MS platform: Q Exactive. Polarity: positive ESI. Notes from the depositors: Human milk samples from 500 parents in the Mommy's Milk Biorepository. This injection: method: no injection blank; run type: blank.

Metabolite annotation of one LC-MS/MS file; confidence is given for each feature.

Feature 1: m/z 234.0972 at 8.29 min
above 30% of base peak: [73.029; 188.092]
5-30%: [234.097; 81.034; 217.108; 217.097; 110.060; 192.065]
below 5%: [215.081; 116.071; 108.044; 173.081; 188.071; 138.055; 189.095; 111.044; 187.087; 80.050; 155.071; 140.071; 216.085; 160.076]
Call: Ion formula C9H16NO6+; adduct and structure open.
Fragment ions: 73.029 C3H5O2+ (loss of C6H11NO4); 81.034 C5H5O+ (loss of C4H11NO5); 108.044 C6H6NO+ (loss of C3H10O5); 110.060 C6H8NO+ (loss of C3H8O5); 116.071 C5H10NO2+ (loss of C4H6O4); 138.055 C7H8NO2+ (loss of C2H8O4); 173.081 C8H13O4+ (loss of CH3NO2); 188.092 C8H14NO4+ (loss of CH2O2); 234.097 C9H16NO6+ precursor
Ranked candidates for C9H15NO6 [M+H]+: 2-[bis(2-formyloxyethyl)amino]ethyl formate, O=COCCN(CCOC=O)CCOC=O 0.17; 2-[(1-carboxy-2-methylpropyl)amino]butanedioic acid, CC(C)C(NC(CC(=O)O)C(=O)O)C(=O)O 0.04; 2-[[(1S)-1-carboxyethyl]amino]hexanedioic acid, CC(NC(CCCC(=O)O)C(=O)O)C(=O)O 0.03; none of these 0.76

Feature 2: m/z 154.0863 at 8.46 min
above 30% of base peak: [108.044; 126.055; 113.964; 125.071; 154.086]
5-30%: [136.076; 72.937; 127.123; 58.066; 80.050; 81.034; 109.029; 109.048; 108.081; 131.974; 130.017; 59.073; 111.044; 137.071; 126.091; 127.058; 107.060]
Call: Ion formula C8H12NO2+; adduct and structure open.
Fragment ions: 58.066 C3H8N+ (loss of C5H4O2); 80.050 C5H6N+ (loss of C3H6O2); 81.034 C5H5O+ (loss of C3H7NO); 108.044 C6H6NO+ (loss of C2H6O); 108.081 C7H10N+ (loss of CH2O2); 109.029 C6H5O2+ (loss of C2H7N); 111.044 C6H7O2+ (loss of C2H5N); 126.055 C6H8NO2+ (loss of C2H4); 126.091 C7H12NO+ (loss of CO); 136.076 C8H10NO+ (loss of H2O); 154.086 C8H12NO2+ precursor

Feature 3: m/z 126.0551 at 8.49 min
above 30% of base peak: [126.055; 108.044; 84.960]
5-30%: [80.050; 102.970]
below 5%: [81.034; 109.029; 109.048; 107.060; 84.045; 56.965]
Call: C6H8NO2+; most likely C6H7NO2 as [M+H]+. No structure assigned.
Fragment ions: 80.050 C5H6N+ (loss of CH2O2); 81.034 C5H5O+ (loss of CH3NO); 108.044 C6H6NO+ (loss of H2O); 109.029 C6H5O2+ (loss of NH3); 126.055 C6H8NO2+ precursor
Ranked candidates for C6H7NO2 [M+H]+: 4-aminobenzene-1,3-diol, Nc1ccc(O)cc1O 0.04; 4-Aminocatechol, Nc1ccc(O)c(O)c1 0.04; 3-aminobenzene-1,2-diol, Nc1cccc(O)c1O 0.04; 2-aminobenzene-1,3-diol, Nc1c(O)cccc1O 0.04; aminohydroquinone, Nc1cc(O)ccc1O 0.04; none of these 0.80

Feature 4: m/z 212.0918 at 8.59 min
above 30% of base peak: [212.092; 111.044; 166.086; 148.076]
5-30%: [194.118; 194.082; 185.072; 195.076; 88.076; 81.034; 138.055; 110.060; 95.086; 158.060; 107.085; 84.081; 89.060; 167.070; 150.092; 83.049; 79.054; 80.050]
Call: No annotation.

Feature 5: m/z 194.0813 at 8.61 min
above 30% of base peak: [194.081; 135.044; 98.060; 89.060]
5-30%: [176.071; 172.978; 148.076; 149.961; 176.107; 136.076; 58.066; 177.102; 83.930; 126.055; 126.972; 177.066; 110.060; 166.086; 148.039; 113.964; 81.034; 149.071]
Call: Ion formula C10H12NO3+; adduct and structure open.
Fragment ions: 58.066 C3H8N+ (loss of C7H4O3); 81.034 C5H5O+ (loss of C5H7NO2); 89.060 C4H9O2+ (loss of C6H3NO); 98.060 C5H8NO+ (loss of C5H4O2); 110.060 C6H8NO+ (loss of C4H4O2); 126.055 C6H8NO2+ (loss of C4H4O); 135.044 C8H7O2+ (loss of C2H5NO); 136.076 C8H10NO+ (loss of C2H2O2); 148.039 C8H6NO2+ (loss of C2H6O); 148.076 C9H10NO+ (loss of CH2O2); 166.086 C9H12NO2+ (loss of CO); 176.071 C10H10NO2+ (loss of H2O); 194.081 C10H12NO3+ precursor

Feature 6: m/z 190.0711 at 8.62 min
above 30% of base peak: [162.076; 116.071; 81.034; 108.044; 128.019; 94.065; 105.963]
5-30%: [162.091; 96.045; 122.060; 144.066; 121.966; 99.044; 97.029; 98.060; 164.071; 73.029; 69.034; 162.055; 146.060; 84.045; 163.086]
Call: Ion formula C7H12NO5+; adduct and structure open.
Fragment ions: 69.034 C4H5O+ (loss of C3H7NO4); 73.029 C3H5O2+ (loss of C4H7NO3); 81.034 C5H5O+ (loss of C2H7NO4); 84.045 C4H6NO+ (loss of C3H6O4); 94.065 C6H8N+ (loss of CH4O5); 96.045 C5H6NO+ (loss of C2H6O4); 97.029 C5H5O2+ (loss of C2H7NO3); 98.060 C5H8NO+ (loss of C2H4O4); 99.044 C5H7O2+ (loss of C2H5NO3); 108.044 C6H6NO+ (loss of CH6O4); 116.071 C5H10NO2+ (loss of C2H2O3); 144.066 C6H10NO3+ (loss of CH2O2); 162.076 C6H12NO4+ (loss of CO)

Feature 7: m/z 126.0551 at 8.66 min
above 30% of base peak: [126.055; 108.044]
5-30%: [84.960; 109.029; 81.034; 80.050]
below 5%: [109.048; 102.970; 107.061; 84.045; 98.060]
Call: C6H8NO2+; most likely C6H7NO2 as [M+H]+. No structure assigned.
Fragment ions: 80.050 C5H6N+ (loss of CH2O2); 81.034 C5H5O+ (loss of CH3NO); 84.045 C4H6NO+ (loss of C2H2O); 108.044 C6H6NO+ (loss of H2O); 109.029 C6H5O2+ (loss of NH3); 126.055 C6H8NO2+ precursor
Ranked candidates for C6H7NO2 [M+H]+: 4-aminobenzene-1,3-diol, Nc1ccc(O)cc1O 0.04; 4-Aminocatechol, Nc1ccc(O)c(O)c1 0.04; 3-aminobenzene-1,2-diol, Nc1cccc(O)c1O 0.04; 2-aminobenzene-1,3-diol, Nc1c(O)cccc1O 0.04; aminohydroquinone, Nc1cc(O)ccc1O 0.04; none of these 0.80

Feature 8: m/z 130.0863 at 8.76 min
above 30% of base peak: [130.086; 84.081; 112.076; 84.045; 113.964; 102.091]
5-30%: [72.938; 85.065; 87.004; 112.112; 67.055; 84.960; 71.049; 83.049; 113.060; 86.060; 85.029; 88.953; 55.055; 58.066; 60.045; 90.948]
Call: Ion formula C6H12NO2+; adduct and structure open.
Fragment ions: 55.055 C4H7+ (loss of C2H5NO2); 58.066 C3H8N+ (loss of C3H4O2); 60.045 C2H6NO+ (loss of C4H6O); 67.055 C5H7+ (loss of CH5NO2); 71.049 C4H7O+ (loss of C2H5NO); 83.049 C5H7O+ (loss of CH5NO); 84.045 C4H6NO+ (loss of C2H6O); 84.081 C5H10N+ (loss of CH2O2); 85.029 C4H5O2+ (loss of C2H7N); 85.065 C5H9O+ (loss of CH3NO); 86.060 C4H8NO+ (loss of C2H4O); 102.091 C5H12NO+ (loss of CO); 112.076 C6H10NO+ (loss of H2O); 113.060 C6H9O2+ (loss of NH3); 130.086 C6H12NO2+ precursor

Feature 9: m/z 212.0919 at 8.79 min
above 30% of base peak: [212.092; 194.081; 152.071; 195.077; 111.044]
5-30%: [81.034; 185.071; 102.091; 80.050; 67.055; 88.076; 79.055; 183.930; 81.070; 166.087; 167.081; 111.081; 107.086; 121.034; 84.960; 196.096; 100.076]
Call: Ion formula C10H14NO4+; adduct and structure open.
Fragment ions: 67.055 C5H7+ (loss of C5H7NO4); 79.055 C6H7+ (loss of C4H7NO4); 80.050 C5H6N+ (loss of C5H8O4); 81.034 C5H5O+ (loss of C5H9NO3); 81.070 C6H9+ (loss of C4H5NO4); 88.076 C4H10NO+ (loss of C6H4O3); 100.076 C5H10NO+ (loss of C5H4O3); 107.086 C8H11+ (loss of C2H3NO4); 111.044 C6H7O2+ (loss of C4H7NO2); 111.081 C7H11O+ (loss of C3H3NO3); 152.071 C8H10NO2+ (loss of C2H4O2); 166.087 C9H12NO2+ (loss of CH2O2); 194.081 C10H12NO3+ (loss of H2O); 212.092 C10H14NO4+ precursor

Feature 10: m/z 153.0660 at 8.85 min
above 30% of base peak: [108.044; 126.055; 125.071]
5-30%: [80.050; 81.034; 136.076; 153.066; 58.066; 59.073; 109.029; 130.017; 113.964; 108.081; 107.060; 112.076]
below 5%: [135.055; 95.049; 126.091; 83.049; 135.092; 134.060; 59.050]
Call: C7H9N2O2+; most likely C7H8N2O2 as [M+H]+. No structure assigned.
Fragment ions: 59.050 C3H7O+ (loss of C4H2N2O); 80.050 C5H6N+ (loss of C2H3NO2); 81.034 C5H5O+ (loss of C2H4N2O); 83.049 C5H7O+ (loss of C2H2N2O); 95.049 C6H7O+ (loss of CH2N2O); 107.060 C6H7N2+ (loss of CH2O2); 108.044 C6H6NO+ (loss of CH3NO); 109.029 C6H5O2+ (loss of CH4N2); 125.071 C6H9N2O+ (loss of CO); 126.055 C6H8NO2+ (loss of HCN); 135.055 C7H7N2O+ (loss of H2O); 153.066 C7H9N2O2+ precursor

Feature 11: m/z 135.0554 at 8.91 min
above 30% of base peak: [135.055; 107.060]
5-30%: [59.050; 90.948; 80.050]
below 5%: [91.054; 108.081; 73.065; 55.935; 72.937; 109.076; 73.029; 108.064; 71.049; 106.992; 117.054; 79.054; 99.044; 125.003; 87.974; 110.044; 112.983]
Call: Ion formula C7H7N2O+; adduct and structure open.
Fragment ions: 79.054 C6H7+ (loss of CN2O); 80.050 C5H6N+ (loss of C2HNO); 107.060 C6H7N2+ (loss of CO); 135.055 C7H7N2O+ precursor

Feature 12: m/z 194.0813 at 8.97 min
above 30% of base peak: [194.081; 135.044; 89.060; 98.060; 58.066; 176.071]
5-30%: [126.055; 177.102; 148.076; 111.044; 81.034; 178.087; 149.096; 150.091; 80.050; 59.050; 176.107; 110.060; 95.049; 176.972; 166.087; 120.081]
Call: Ion formula C10H12NO3+; adduct and structure open.
Fragment ions: 58.066 C3H8N+ (loss of C7H4O3); 59.050 C3H7O+ (loss of C7H5NO2); 80.050 C5H6N+ (loss of C5H6O3); 81.034 C5H5O+ (loss of C5H7NO2); 89.060 C4H9O2+ (loss of C6H3NO); 95.049 C6H7O+ (loss of C4H5NO2); 98.060 C5H8NO+ (loss of C5H4O2); 110.060 C6H8NO+ (loss of C4H4O2); 111.044 C6H7O2+ (loss of C4H5NO); 120.081 C8H10N+ (loss of C2H2O3); 126.055 C6H8NO2+ (loss of C4H4O); 135.044 C8H7O2+ (loss of C2H5NO); 148.076 C9H10NO+ (loss of CH2O2); 150.091 C9H12NO+ (loss of CO2); 166.087 C9H12NO2+ (loss of CO); 176.071 C10H10NO2+ (loss of H2O); 194.081 C10H12NO3+ precursor
